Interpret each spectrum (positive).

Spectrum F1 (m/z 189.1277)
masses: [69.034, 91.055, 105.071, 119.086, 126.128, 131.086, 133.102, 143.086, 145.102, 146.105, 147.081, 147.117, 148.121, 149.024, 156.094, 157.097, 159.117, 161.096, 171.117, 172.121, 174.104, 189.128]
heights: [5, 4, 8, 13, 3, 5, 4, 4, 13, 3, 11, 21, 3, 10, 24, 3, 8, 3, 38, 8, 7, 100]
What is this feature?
Composition C13H17O+; not identified further. Eluted at 6.5 min.
Fragment ions: 189.128: C13H17O+ precursor; 174.104: C12H14O+•; 171.117: C13H15+ (loss of H2O); 159.117: C12H15+ (loss of CH2O); 156.094: C12H12+•; 147.117: C11H15+ (loss of C2H2O); 147.081: C10H11O+ (loss of C3H6); 145.102: C11H13+ (loss of C2H4O); 143.086: C11H11+ (loss of C2H6O); 133.102: C10H13+ (loss of C3H4O); 131.086: C10H11+ (loss of C3H6O); 119.086: C9H11+ (loss of C4H6O); 105.071: C8H9+ (loss of C5H8O); 91.055: C7H7+ (loss of C6H10O); 69.034: C4H5O+

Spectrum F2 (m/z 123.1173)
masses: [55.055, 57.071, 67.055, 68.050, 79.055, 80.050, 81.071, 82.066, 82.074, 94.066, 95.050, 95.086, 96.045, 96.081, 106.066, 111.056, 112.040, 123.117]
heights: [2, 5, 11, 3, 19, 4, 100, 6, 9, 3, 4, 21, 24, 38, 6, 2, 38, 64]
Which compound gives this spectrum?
Composition C9H15+; not identified further. May be an in-source fragment. Eluted at 6.5 min.
Fragment ions: 123.117: C9H15+ precursor; 95.086: C7H11+ (loss of C2H4); 81.071: C6H9+ (loss of C3H6); 79.055: C6H7+ (loss of C3H8); 67.055: C5H7+ (loss of C4H8); 57.071: C4H9+ (loss of C5H6)

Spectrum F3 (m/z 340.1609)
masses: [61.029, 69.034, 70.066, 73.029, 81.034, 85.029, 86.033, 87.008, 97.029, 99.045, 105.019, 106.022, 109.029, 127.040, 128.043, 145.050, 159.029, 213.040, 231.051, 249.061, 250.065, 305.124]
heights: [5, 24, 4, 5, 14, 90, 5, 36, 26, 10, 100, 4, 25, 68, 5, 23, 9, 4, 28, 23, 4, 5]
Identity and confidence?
C13H26NO9+; most likely C13H22O9 as [M+NH4]+. No structure assigned. Eluted at 6.5 min.
Fragment ions: 305.124: C13H21O8+ (loss of H2O + NH3); 159.029: C6H7O5+; 145.050: C6H9O4+; 127.040: C6H7O3+; 109.029: C6H5O2+; 105.019: C3H5O4+; 99.045: C5H7O2+; 97.029: C5H5O2+; 87.008: C3H3O3+; 85.029: C4H5O2+; 81.034: C5H5O+; 73.029: C3H5O2+; 69.034: C4H5O+; 61.029: C2H5O2+
Possible structures for C13H22O9 [M+NH4]+ (probability): CCCCOC1OC(COC(=O)CC(=O)O)C(O)C(O)C1O (in silico) (0.11); CC(C)COC1OC(COC(=O)CC(=O)O)C(O)C(O)C1O (in silico) (0.03); other (0.86)

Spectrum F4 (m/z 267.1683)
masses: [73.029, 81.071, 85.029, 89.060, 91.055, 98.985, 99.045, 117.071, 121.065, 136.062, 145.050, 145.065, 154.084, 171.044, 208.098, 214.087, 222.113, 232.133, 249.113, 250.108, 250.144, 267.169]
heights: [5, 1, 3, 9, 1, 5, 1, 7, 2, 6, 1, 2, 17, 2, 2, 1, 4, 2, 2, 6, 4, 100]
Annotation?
Composition C12H24N2NaO3+; not identified further. Another ion of the same compound would help confirm this. Eluted at 6.5 min.
Fragment ions: 267.169: C12H24N2NaO3+ precursor; 154.084: C6H13NNaO2+; 145.065: C10H9O+; 121.065: C8H9O+; 117.071: C9H9+; 99.045: C5H7O2+; 91.055: C7H7+; 85.029: C4H5O2+; 81.071: C6H9+; 73.029: C3H5O2+

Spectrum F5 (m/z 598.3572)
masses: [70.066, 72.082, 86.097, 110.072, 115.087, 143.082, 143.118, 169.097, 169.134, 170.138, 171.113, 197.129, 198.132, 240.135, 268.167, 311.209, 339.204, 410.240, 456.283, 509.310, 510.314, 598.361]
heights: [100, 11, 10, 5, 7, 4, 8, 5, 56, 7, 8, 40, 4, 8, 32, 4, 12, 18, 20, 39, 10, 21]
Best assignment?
C27H48N7O8+; most likely C27H47N7O8 as [M+H]+. No structure assigned. Class: Polypeptides. Eluted at 6.5 min.
Fragment ions: 598.361: C27H48N7O8+ precursor; 509.310: C24H41N6O6+ (loss of C3H7NO2); 456.283: C21H38N5O6+; 339.204: C16H27N4O4+; 268.167: C13H22N3O3+; 240.135: C11H18N3O3+; 197.129: C10H17N2O2+; 171.113: C8H15N2O2+; 169.134: C9H17N2O+; 169.097: C8H13N2O2+; 143.118: C7H15N2O+; 115.087: C5H11N2O+; 110.072: C5H8N3+; 86.097: C5H12N+; 72.082: C4H10N+; 70.066: C4H8N+

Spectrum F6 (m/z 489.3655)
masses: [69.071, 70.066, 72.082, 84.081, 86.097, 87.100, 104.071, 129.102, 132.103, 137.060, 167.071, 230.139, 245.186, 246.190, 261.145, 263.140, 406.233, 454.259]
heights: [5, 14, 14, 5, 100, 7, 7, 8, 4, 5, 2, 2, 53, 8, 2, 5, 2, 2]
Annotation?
Composition C24H49N4O6+; not identified further. Class: Carboxylic acids and derivatives. Eluted at 6.5 min.
Fragment ions: 263.140: C14H19N2O3+; 245.186: C12H25N2O3+; 137.060: C8H9O2+; 132.103: C6H14NO2+; 129.102: C6H13N2O+; 104.071: C4H10NO2+; 86.097: C5H12N+; 84.081: C5H10N+; 72.082: C4H10N+; 70.066: C4H8N+; 69.071: C5H9+

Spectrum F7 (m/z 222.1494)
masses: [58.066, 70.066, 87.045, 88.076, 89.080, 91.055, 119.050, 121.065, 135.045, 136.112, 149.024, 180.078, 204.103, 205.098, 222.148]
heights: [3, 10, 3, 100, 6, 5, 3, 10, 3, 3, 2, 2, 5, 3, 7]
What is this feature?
Composition C13H20NO2+; not identified further. Eluted at 6.5 min.
Fragment ions: 222.148: C13H20NO2+ precursor; 121.065: C8H9O+; 91.055: C7H7+; 88.076: C4H10NO+; 70.066: C4H8N+

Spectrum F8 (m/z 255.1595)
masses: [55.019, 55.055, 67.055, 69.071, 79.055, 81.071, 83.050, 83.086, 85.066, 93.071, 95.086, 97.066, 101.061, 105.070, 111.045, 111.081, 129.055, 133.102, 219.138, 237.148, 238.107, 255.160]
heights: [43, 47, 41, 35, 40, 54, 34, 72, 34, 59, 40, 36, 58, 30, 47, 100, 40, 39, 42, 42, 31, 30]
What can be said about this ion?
Composition C14H23O4+; not identified further. Eluted at 6.5 min.
Fragment ions: 255.160: C14H23O4+ precursor; 133.102: C10H13+; 129.055: C6H9O3+; 111.081: C7H11O+; 111.045: C6H7O2+; 105.070: C8H9+; 101.061: C5H9O2+; 97.066: C6H9O+; 95.086: C7H11+; 93.071: C7H9+; 85.066: C5H9O+; 83.086: C6H11+; 83.050: C5H7O+; 81.071: C6H9+; 79.055: C6H7+; 69.071: C5H9+; 67.055: C5H7+; 55.055: C4H7+; 55.019: C3H3O+

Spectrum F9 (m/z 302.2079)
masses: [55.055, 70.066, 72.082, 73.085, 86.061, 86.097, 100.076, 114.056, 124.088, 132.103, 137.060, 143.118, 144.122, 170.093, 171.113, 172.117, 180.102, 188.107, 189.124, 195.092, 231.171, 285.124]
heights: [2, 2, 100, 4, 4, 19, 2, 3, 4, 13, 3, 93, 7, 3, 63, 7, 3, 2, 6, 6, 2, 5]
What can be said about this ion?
C14H28N3O4+; most likely C14H27N3O4 as [M+H]+. No structure assigned. Eluted at 6.5 min.
Fragment ions: 189.124: C8H17N2O3+; 171.113: C8H15N2O2+; 143.118: C7H15N2O+; 132.103: C6H14NO2+; 86.097: C5H12N+; 72.082: C4H10N+
Possible structures for C14H27N3O4 [M+H]+ (probability): Ala-Val-Ile, CCC(C)C(NC(=O)C(NC(=O)C(C)N)C(C)C)C(=O)O (0.10); Ala-Val-Leu, CC(C)CC(NC(=O)C(NC(=O)C(C)N)C(C)C)C(=O)O (0.10); other (0.80)

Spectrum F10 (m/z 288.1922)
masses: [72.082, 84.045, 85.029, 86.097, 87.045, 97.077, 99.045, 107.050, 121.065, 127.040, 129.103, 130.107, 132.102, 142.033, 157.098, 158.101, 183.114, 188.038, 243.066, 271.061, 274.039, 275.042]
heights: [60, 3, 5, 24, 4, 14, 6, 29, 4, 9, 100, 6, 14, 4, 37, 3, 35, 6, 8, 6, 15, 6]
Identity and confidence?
C13H26N3O4+; most likely C13H25N3O4 as [M+H]+. No structure assigned. Class: Carboxylic acids and derivatives. Eluted at 6.5 min.
Fragment ions: 183.114: C9H15N2O2+; 157.098: C7H13N2O2+; 132.102: C6H14NO2+; 129.103: C6H13N2O+; 127.040: C6H7O3+; 107.050: C7H7O+; 99.045: C5H7O2+; 97.077: C5H9N2+; 86.097: C5H12N+; 85.029: C4H5O2+; 72.082: C4H10N+
Possible structures for C13H25N3O4 [M+H]+ (probability): Gly-Val-Leu, CC(C)CC(NC(=O)C(NC(=O)CN)C(C)C)C(=O)O (0.31); Gly-Val-Ile, CCC(C)C(NC(=O)C(NC(=O)CN)C(C)C)C(=O)O (0.07); other (0.62)

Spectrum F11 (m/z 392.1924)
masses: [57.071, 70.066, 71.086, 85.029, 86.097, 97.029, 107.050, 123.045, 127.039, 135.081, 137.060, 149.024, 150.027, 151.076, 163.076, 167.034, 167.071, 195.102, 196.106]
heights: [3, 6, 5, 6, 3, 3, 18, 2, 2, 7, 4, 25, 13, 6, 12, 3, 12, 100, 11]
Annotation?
C17H30NO9+; most likely C17H26O9 as [M+NH4]+. No structure assigned. Eluted at 6.5 min.
Fragment ions: 195.102: C11H15O3+; 167.071: C9H11O3+; 163.076: C10H11O2+; 151.076: C9H11O2+; 149.024: C8H5O3+; 135.081: C9H11O+; 107.050: C7H7O+; 85.029: C4H5O2+; 71.086: C5H11+

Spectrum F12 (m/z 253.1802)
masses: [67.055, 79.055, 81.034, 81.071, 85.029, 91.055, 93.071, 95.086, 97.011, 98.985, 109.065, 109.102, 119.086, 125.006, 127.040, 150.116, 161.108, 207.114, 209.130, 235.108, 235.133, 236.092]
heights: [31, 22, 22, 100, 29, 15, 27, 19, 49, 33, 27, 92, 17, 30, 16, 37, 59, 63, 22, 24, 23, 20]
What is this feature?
C15H25O3+; most likely C15H24O3 as [M+H]+. No structure assigned. Eluted at 6.5 min.
Fragment ions: 127.040: C6H7O3+; 119.086: C9H11+; 109.102: C8H13+; 109.065: C7H9O+; 95.086: C7H11+; 93.071: C7H9+; 91.055: C7H7+; 85.029: C4H5O2+; 81.071: C6H9+; 81.034: C5H5O+; 79.055: C6H7+; 67.055: C5H7+

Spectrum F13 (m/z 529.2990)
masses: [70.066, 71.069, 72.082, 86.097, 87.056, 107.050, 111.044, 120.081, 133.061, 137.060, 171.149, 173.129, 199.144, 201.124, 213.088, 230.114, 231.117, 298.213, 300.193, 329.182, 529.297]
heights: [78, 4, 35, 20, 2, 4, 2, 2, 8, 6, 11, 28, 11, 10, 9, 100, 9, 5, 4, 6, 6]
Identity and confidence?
C23H41N6O8+; most likely C23H40N6O8 as [M+H]+. No structure assigned. Eluted at 6.5 min.
Fragment ions: 529.297: C23H41N6O8+ precursor; 300.193: C14H26N3O4+; 298.213: C15H28N3O3+; 230.114: C9H16N3O4+; 213.088: C9H13N2O4+; 201.124: C9H17N2O3+; 199.144: C10H19N2O2+; 173.129: C8H17N2O2+; 171.149: C9H19N2O+; 137.060: C8H9O2+; 133.061: C4H9N2O3+; 107.050: C7H7O+; 86.097: C5H12N+; 72.082: C4H10N+; 70.066: C4H8N+

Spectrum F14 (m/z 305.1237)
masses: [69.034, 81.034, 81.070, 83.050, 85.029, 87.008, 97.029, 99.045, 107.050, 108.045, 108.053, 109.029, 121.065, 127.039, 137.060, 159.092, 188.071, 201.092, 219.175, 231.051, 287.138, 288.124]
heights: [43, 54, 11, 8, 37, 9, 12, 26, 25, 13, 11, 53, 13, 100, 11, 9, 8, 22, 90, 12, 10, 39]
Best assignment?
Composition C13H21O8+; not identified further. Eluted at 6.6 min.
Fragment ions: 231.051: C9H11O7+ (loss of C4H10O); 137.060: C8H9O2+; 127.039: C6H7O3+; 121.065: C8H9O+; 109.029: C6H5O2+; 107.050: C7H7O+; 99.045: C5H7O2+; 97.029: C5H5O2+; 87.008: C3H3O3+; 85.029: C4H5O2+; 83.050: C5H7O+; 81.070: C6H9+; 81.034: C5H5O+; 69.034: C4H5O+

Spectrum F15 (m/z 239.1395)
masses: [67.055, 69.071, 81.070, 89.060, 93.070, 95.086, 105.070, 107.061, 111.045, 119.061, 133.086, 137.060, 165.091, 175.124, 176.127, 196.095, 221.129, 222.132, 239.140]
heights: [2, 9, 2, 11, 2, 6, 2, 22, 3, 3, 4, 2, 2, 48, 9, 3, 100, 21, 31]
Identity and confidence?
C12H19N2O3+; most likely C12H18N2O3 as [M+H]+. No structure assigned. Class: Carboxylic acids and derivatives. Eluted at 6.6 min.
Fragment ions: 239.140: C12H19N2O3+ precursor; 221.129: C12H17N2O2+ (loss of H2O); 175.124: C11H15N2+ (loss of CH2O2 + H2O); 107.061: C6H7N2+; 95.086: C7H11+; 69.071: C5H9+

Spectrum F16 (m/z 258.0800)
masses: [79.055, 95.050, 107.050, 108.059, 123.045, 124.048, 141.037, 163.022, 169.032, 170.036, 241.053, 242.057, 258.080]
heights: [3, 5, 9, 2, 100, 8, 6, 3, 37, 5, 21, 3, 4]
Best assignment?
Composition C11H16NO4S+; not identified further. Class: Carboxylic acids and derivatives. Eluted at 6.6 min.
Fragment ions: 258.080: C11H16NO4S+ precursor; 241.053: C11H13O4S+ (loss of NH3); 169.032: C8H9O2S+ (loss of C3H7NO2); 141.037: C7H9OS+; 123.045: C7H7O2+; 107.050: C7H7O+; 95.050: C6H7O+

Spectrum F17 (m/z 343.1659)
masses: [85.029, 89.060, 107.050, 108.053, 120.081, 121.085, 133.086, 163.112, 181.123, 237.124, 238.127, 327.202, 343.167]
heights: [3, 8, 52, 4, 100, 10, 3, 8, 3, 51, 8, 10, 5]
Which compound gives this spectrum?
C19H23N2O4+; most likely C19H22N2O4 as [M+H]+. No structure assigned. Class: Carboxylic acids and derivatives. Eluted at 6.6 min.
Fragment ions: 343.167: C19H23N2O4+ precursor; 237.124: C12H17N2O3+; 163.112: C11H15O+; 120.081: C8H10N+; 107.050: C7H7O+

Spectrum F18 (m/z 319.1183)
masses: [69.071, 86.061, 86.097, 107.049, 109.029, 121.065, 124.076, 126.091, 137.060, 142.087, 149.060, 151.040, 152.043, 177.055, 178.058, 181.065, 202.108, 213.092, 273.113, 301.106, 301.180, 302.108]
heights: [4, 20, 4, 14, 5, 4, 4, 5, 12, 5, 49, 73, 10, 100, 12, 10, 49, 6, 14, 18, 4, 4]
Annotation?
C17H19O6+; most likely C17H18O6 as [M+H]+. No structure assigned. Eluted at 6.6 min.
Fragment ions: 273.113: C16H17O4+ (loss of CH2O2); 213.092: C14H13O2+; 181.065: C13H9O+; 177.055: C10H9O3+; 151.040: C8H7O3+; 149.060: C9H9O2+; 137.060: C8H9O2+; 109.029: C6H5O2+; 107.049: C7H7O+; 69.071: C5H9+
Possible structures for C17H18O6 [M+H]+ (probability): COc1cc(C(=O)C(CO)c2ccc(O)c(OC)c2)ccc1O (0.06); Erone, COc1cc(C(=O)C(CO)Oc2ccccc2OC)ccc1O (0.06); COc1ccc(C(=O)C(O)Cc2ccc(O)c(OC)c2)c(O)c1 (0.04); other (0.84)

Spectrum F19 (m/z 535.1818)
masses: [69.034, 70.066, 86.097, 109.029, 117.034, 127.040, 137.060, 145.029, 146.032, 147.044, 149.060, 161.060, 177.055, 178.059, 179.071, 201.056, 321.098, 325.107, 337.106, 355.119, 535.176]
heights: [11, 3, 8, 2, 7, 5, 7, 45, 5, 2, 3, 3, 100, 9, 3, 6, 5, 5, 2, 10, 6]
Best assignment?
Composition C26H31O12+; not identified further. Eluted at 6.6 min.
Fragment ions: 355.119: C20H19O6+; 321.098: C16H17O7+; 201.056: C12H9O3+; 177.055: C10H9O3+; 145.029: C9H5O2+; 137.060: C8H9O2+; 127.040: C6H7O3+; 117.034: C8H5O+; 69.034: C4H5O+

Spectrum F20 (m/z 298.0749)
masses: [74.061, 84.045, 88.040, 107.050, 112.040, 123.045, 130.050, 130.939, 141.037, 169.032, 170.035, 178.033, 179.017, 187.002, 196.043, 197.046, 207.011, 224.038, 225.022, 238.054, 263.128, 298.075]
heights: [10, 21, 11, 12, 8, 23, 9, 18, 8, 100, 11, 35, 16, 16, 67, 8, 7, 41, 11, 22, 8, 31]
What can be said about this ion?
Composition C13H16NO5S+; not identified further. Eluted at 6.6 min.
Fragment ions: 298.075: C13H16NO5S+ precursor; 238.054: C11H12NO3S+ (loss of C2H4O2); 224.038: C10H10NO3S+ (loss of C3H6O2); 207.011: C10H7O3S+ (loss of C3H9NO2); 196.043: C9H10NO2S+; 179.017: C9H7O2S+; 178.033: C9H8NOS+; 169.032: C8H9O2S+; 141.037: C7H9OS+; 130.050: C5H8NO3+; 123.045: C7H7O2+; 112.040: C5H6NO2+; 107.050: C7H7O+; 88.040: C3H6NO2+; 84.045: C4H6NO+; 74.061: C3H8NO+

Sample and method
Source: Cyrtopodium glutiniferum
Instrument: Q Exactive Plus
Study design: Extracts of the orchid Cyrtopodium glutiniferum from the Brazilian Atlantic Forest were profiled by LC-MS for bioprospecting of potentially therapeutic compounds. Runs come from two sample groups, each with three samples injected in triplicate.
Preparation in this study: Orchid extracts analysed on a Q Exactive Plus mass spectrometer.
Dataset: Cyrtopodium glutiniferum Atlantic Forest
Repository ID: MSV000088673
